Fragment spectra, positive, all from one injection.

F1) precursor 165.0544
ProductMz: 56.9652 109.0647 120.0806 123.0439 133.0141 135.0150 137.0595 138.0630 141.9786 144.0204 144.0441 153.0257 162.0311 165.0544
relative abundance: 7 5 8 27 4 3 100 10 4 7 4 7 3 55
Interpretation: The ion is C9H9O3+. Elutes at 76 s.
Peak formulas, by exact mass: 165.0544: precursor | 137.0595: C8H9O2+ | 123.0439: C7H7O2+ | 109.0647: C7H9O+

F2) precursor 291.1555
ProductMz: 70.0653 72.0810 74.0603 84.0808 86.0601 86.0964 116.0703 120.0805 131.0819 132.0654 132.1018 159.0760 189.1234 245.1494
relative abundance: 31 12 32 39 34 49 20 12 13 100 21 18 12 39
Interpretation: C12H23N2O6+; most likely C12H22N2O6 as [M+H]+. No structure assigned. Elutes at 67 s.
Peak formulas, by exact mass: 245.1494: C11H21N2O4+ | 189.1234: C8H17N2O3+ | 159.0760: C6H11N2O3+ | 132.1018: C6H14NO2+ | 132.0654: C5H10NO3+ | 131.0819: C5H11N2O2+ | 120.0805: C8H10N+ | 116.0703: C5H10NO2+ | 86.0964: C5H12N+ | 86.0601: C4H8NO+ | 84.0808: C5H10N+ | 74.0603: C3H8NO+ | 72.0810: C4H10N+ | 70.0653: C4H8N+

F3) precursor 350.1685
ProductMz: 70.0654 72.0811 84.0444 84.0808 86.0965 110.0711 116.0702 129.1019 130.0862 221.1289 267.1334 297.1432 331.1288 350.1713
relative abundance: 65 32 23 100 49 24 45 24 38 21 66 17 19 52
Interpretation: C17H24N3O5+; most likely C17H23N3O5 as [M+H]+. No structure assigned. Elutes at 41 s.
Peak formulas, by exact mass: 350.1713: precursor | 297.1432: C14H21N2O5+ | 267.1334: C13H19N2O4+ | 221.1289: C12H17N2O2+ | 130.0862: C6H12NO2+ | 129.1019: C6H13N2O+ | 116.0702: C5H10NO2+ | 110.0711: C5H8N3+ | 86.0965: C5H12N+ | 84.0808: C5H10N+ | 84.0444: C4H6NO+ | 72.0811: C4H10N+ | 70.0654: C4H8N+

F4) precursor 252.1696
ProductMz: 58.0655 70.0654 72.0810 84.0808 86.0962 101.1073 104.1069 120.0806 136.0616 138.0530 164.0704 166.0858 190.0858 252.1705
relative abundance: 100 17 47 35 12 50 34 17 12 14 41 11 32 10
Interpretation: C13H22N3O2+; most likely C13H21N3O2 as [M+H]+. No structure assigned. Elutes at 64 s.
Peak formulas, by exact mass: 252.1705: precursor | 166.0858: C9H12NO2+ | 164.0704: C9H10NO2+ | 120.0806: C8H10N+ | 104.1069: C5H14NO+ | 101.1073: C5H13N2+ | 86.0962: C5H12N+ | 84.0808: C5H10N+ | 72.0810: C4H10N+ | 70.0654: C4H8N+ | 58.0655: C3H8N+

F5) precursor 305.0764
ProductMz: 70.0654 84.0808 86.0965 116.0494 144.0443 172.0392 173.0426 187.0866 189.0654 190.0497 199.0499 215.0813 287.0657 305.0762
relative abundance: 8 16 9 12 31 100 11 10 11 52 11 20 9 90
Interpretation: C14H13N2O6+; most likely C14H12N2O6 as [M+H]+. No structure assigned. Elutes at 90 s.
Structure candidates for C14H12N2O6 [M+H]+, most likely first: 2-(2-oxo-1,2-dihydroquinoline-4-carboxamido)succinic acid, O=C(O)CC(NC(=O)c1cc(O)nc2ccccc12)C(=O)O, p=0.10 | not listed, p=0.90
Peak formulas, by exact mass: 305.0762: precursor | 287.0657: C14H11N2O5+ | 215.0813: C12H11N2O2+ | 199.0499: C11H7N2O2+ | 190.0497: C10H8NO3+ | 189.0654: C10H9N2O2+ | 187.0866: C11H11N2O+ | 172.0392: C10H6NO2+ | 144.0443: C9H6NO+ | 116.0494: C8H6N+ | 70.0654: C4H8N+

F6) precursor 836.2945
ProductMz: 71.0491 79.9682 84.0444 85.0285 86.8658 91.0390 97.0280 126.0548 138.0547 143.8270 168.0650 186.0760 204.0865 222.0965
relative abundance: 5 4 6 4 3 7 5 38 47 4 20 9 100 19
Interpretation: The ion is C32H54NO24+. Likely class: Organooxygen compounds. Elutes at 44 s.
Peak formulas, by exact mass: 222.0965: C8H16NO6+ | 204.0865: C8H14NO5+ | 186.0760: C8H12NO4+ | 168.0650: C8H10NO3+ | 138.0547: C7H8NO2+ | 126.0548: C6H8NO2+ | 97.0280: C5H5O2+ | 91.0390: C3H7O3+ | 85.0285: C4H5O2+ | 84.0444: C4H6NO+ | 71.0491: C4H7O+

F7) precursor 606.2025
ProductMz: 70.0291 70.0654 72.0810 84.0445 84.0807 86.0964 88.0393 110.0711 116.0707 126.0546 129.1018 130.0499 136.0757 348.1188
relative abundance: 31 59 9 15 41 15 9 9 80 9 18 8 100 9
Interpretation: The ion is C26H32N5O12+. This ion alone may not settle the call. Elutes at 98 s.
Peak formulas, by exact mass: 348.1188: C16H18N3O6+ | 136.0757: C8H10NO+ | 130.0499: C5H8NO3+ | 129.1018: C6H13N2O+ | 126.0546: C6H8NO2+ | 116.0707: C5H10NO2+ | 110.0711: C5H8N3+ | 88.0393: C3H6NO2+ | 86.0964: C5H12N+ | 84.0807: C5H10N+ | 84.0445: C4H6NO+ | 72.0810: C4H10N+ | 70.0654: C4H8N+ | 70.0291: C3H4NO+

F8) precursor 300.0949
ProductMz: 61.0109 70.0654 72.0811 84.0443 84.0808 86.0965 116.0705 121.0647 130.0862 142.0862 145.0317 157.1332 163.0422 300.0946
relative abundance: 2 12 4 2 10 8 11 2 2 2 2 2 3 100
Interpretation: The ion is C13H15N3NaO4+. This ion alone may not settle the call. Elutes at 90 s.
Peak formulas, by exact mass: 300.0946: precursor | 142.0862: C7H12NO2+ | 130.0862: C6H12NO2+ | 121.0647: C8H9O+ | 116.0705: C5H10NO2+ | 86.0965: C5H12N+ | 84.0808: C5H10N+ | 84.0443: C4H6NO+ | 72.0811: C4H10N+ | 70.0654: C4H8N+

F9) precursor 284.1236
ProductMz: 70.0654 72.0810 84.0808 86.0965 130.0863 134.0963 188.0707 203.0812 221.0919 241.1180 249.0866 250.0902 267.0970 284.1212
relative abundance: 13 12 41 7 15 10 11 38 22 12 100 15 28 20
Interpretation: The ion is C12H18N3O5+. Elutes at 45 s.
Peak formulas, by exact mass: 284.1212: precursor | 267.0970: C12H15N2O5+ | 249.0866: C12H13N2O4+ | 241.1180: C11H17N2O4+ | 221.0919: C11H13N2O3+ | 203.0812: C11H11N2O2+ | 188.0707: C11H10NO2+ | 134.0963: C9H12N+ | 130.0863: C6H12NO2+ | 86.0965: C5H12N+ | 84.0808: C5H10N+ | 72.0810: C4H10N+ | 70.0654: C4H8N+

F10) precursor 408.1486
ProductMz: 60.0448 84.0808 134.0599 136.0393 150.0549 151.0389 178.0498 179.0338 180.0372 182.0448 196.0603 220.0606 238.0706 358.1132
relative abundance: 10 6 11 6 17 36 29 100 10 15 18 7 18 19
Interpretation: C16H26NO11+; most likely C16H25NO11 as [M+H]+. No structure assigned. Elutes at 79 s.
Structure candidates for C16H25NO11 [M+H]+, most likely first: COC1(C(=O)O)CC(O)C(NC(C)=O)C(C(OC(C)=O)C(O)COC(C)=O)O1 (in silico), p=0.07 | COC1(C(=O)O)CC(OC(C)=O)C(NC(C)=O)C(C(O)C(O)COC(C)=O)O1, p=0.03 | not listed, p=0.90
Peak formulas, by exact mass: 358.1132: C15H20NO9+ | 220.0606: C11H10NO4+ | 196.0603: C9H10NO4+ | 182.0448: C8H8NO4+ | 179.0338: C9H7O4+ | 178.0498: C9H8NO3+ | 151.0389: C8H7O3+ | 150.0549: C8H8NO2+ | 136.0393: C7H6NO2+ | 134.0599: C8H8NO+ | 84.0808: C5H10N+ | 60.0448: C2H6NO+

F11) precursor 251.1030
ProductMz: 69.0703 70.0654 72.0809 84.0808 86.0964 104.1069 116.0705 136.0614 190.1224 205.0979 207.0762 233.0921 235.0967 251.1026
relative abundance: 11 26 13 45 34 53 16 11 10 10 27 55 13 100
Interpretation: C12H15N2O4+; most likely C12H14N2O4 as [M+H]+. No structure assigned. Elutes at 97 s.
Peak formulas, by exact mass: 251.1026: precursor | 233.0921: C12H13N2O3+ | 207.0762: C10H11N2O3+ | 205.0979: C11H13N2O2+ | 136.0614: C4H10NO4+ | 116.0705: C5H10NO2+ | 84.0808: C5H10N+ | 72.0809: C4H10N+ | 70.0654: C4H8N+ | 69.0703: C5H9+

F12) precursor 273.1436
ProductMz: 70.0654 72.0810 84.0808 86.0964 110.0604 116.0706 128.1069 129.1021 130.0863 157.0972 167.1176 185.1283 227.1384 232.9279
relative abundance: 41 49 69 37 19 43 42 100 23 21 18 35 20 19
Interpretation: C12H21N2O5+; most likely C12H20N2O5 as [M+H]+. No structure assigned. Elutes at 51 s.
Structure candidates for C12H20N2O5 [M+H]+, most likely first: NC(CCCCC(=O)O)C(=O)N1CCCC1C(=O)O, p=0.21 | not listed, p=0.79
Peak formulas, by exact mass: 227.1384: C11H19N2O3+ | 185.1283: C9H17N2O2+ | 167.1176: C9H15N2O+ | 157.0972: C7H13N2O2+ | 130.0863: C6H12NO2+ | 129.1021: C6H13N2O+ | 128.1069: C7H14NO+ | 116.0706: C5H10NO2+ | 110.0604: C6H8NO+ | 86.0964: C5H12N+ | 84.0808: C5H10N+ | 72.0810: C4H10N+ | 70.0654: C4H8N+

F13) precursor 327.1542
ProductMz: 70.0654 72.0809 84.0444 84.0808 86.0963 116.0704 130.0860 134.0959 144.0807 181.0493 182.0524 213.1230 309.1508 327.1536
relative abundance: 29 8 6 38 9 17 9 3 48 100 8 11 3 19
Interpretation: C15H23N2O6+; most likely C15H22N2O6 as [M+H]+. No structure assigned. Elutes at 70 s.
Peak formulas, by exact mass: 327.1536: precursor | 213.1230: C10H17N2O3+ | 181.0493: C9H9O4+ | 144.0807: C10H10N+ | 130.0860: C6H12NO2+ | 116.0704: C5H10NO2+ | 86.0963: C5H12N+ | 84.0808: C5H10N+ | 84.0444: C4H6NO+ | 72.0809: C4H10N+ | 70.0654: C4H8N+

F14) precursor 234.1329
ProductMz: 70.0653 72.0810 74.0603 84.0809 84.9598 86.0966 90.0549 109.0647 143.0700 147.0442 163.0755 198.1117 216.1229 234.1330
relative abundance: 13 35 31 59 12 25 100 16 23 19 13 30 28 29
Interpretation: C10H20NO5+; most likely C10H19NO5 as [M+H]+. No structure assigned. Elutes at 78 s.
Structure candidates for C10H19NO5 [M+H]+, most likely first: CC(O)C(C)(C)C(O)C(=O)NCCC(=O)O, p=0.45 | not listed, p=0.55
Peak formulas, by exact mass: 234.1330: precursor | 216.1229: C10H18NO4+ | 198.1117: C10H16NO3+ | 163.0755: C10H11O2+ | 143.0700: C7H11O3+ | 109.0647: C7H9O+ | 90.0549: C3H8NO2+ | 86.0966: C5H12N+ | 84.0809: C5H10N+ | 74.0603: C3H8NO+ | 72.0810: C4H10N+ | 70.0653: C4H8N+

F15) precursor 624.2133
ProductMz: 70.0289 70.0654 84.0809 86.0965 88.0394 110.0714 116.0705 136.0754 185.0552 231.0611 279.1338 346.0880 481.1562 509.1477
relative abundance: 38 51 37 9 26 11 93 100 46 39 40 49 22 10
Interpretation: C26H34N5O13+; most likely C26H33N5O13 as [M+H]+. No structure assigned. Elutes at 96 s.
Peak formulas, by exact mass: 509.1477: C21H25N4O11+ | 481.1562: C20H25N4O10+ | 346.0880: C12H16N3O9+ | 279.1338: C14H19N2O4+ | 231.0611: C8H11N2O6+ | 185.0552: C7H9N2O4+ | 136.0754: C8H10NO+ | 116.0705: C5H10NO2+ | 110.0714: C5H8N3+ | 88.0394: C3H6NO2+ | 86.0965: C5H12N+ | 84.0809: C5H10N+ | 70.0654: C4H8N+ | 70.0289: C3H4NO+

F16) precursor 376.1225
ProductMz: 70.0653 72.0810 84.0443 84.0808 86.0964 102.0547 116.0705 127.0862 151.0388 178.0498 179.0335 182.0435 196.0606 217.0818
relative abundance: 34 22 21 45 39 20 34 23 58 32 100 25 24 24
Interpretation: C15H22NO10+; most likely C15H21NO10 as [M+H]+. No structure assigned. Elutes at 69 s.
Peak formulas, by exact mass: 196.0606: C9H10NO4+ | 182.0435: C8H8NO4+ | 179.0335: C9H7O4+ | 178.0498: C9H8NO3+ | 151.0388: C8H7O3+ | 116.0705: C5H10NO2+ | 102.0547: C4H8NO2+ | 86.0964: C5H12N+ | 84.0808: C5H10N+ | 84.0443: C4H6NO+ | 72.0810: C4H10N+ | 70.0653: C4H8N+

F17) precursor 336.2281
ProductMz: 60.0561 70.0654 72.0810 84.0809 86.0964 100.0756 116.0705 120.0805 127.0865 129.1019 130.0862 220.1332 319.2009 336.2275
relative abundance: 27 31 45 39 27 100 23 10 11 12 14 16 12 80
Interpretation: C18H30N3O3+; most likely C18H29N3O3 as [M+H]+. No structure assigned. Elutes at 95 s.
Peak formulas, by exact mass: 336.2275: precursor | 319.2009: C18H27N2O3+ | 220.1332: C13H18NO2+ | 130.0862: C6H12NO2+ | 129.1019: C6H13N2O+ | 127.0865: C6H11N2O+ | 120.0805: C8H10N+ | 116.0705: C5H10NO2+ | 100.0756: C5H10NO+ | 86.0964: C5H12N+ | 84.0809: C5H10N+ | 72.0810: C4H10N+ | 70.0654: C4H8N+

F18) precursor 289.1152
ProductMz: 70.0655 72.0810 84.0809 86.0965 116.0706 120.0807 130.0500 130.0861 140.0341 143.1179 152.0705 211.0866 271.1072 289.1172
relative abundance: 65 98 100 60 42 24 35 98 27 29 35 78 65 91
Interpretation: The ion is C15H17N2O4+. Elutes at 80 s.
Peak formulas, by exact mass: 289.1172: precursor | 271.1072: C15H15N2O3+ | 211.0866: C13H11N2O+ | 152.0705: C8H10NO2+ | 140.0341: C6H6NO3+ | 130.0861: C6H12NO2+ | 130.0500: C5H8NO3+ | 120.0807: C8H10N+ | 116.0706: C5H10NO2+ | 86.0965: C5H12N+ | 84.0809: C5H10N+ | 72.0810: C4H10N+ | 70.0655: C4H8N+

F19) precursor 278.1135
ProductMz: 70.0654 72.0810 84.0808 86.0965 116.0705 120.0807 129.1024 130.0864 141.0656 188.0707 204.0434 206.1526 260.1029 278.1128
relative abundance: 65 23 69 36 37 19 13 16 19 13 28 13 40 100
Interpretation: The ion is C13H16N3O4+. Elutes at 97 s.
Peak formulas, by exact mass: 278.1128: precursor | 260.1029: C13H14N3O3+ | 188.0707: C11H10NO2+ | 141.0656: C6H9N2O2+ | 130.0864: C6H12NO2+ | 120.0807: C8H10N+ | 116.0705: C5H10NO2+ | 86.0965: C5H12N+ | 84.0808: C5H10N+ | 72.0810: C4H10N+ | 70.0654: C4H8N+

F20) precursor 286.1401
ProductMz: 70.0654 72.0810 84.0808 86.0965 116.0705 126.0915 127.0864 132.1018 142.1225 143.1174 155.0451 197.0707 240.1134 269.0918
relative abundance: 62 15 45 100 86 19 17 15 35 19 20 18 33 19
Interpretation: The ion is C12H20N3O5+. Elutes at 94 s.
Peak formulas, by exact mass: 197.0707: C12H9N2O+ | 155.0451: C6H7N2O3+ | 143.1174: C7H15N2O+ | 142.1225: C8H16NO+ | 132.1018: C6H14NO2+ | 127.0864: C6H11N2O+ | 126.0915: C7H12NO+ | 116.0705: C5H10NO2+ | 86.0965: C5H12N+ | 84.0808: C5H10N+ | 72.0810: C4H10N+ | 70.0654: C4H8N+

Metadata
Organism or sample type: Mus musculus
Acquired on: Q Exactive
Method: C18 UHPLC, Q Exactive, positive mode
Strain: C57BL/6N
Material: feces
Dataset: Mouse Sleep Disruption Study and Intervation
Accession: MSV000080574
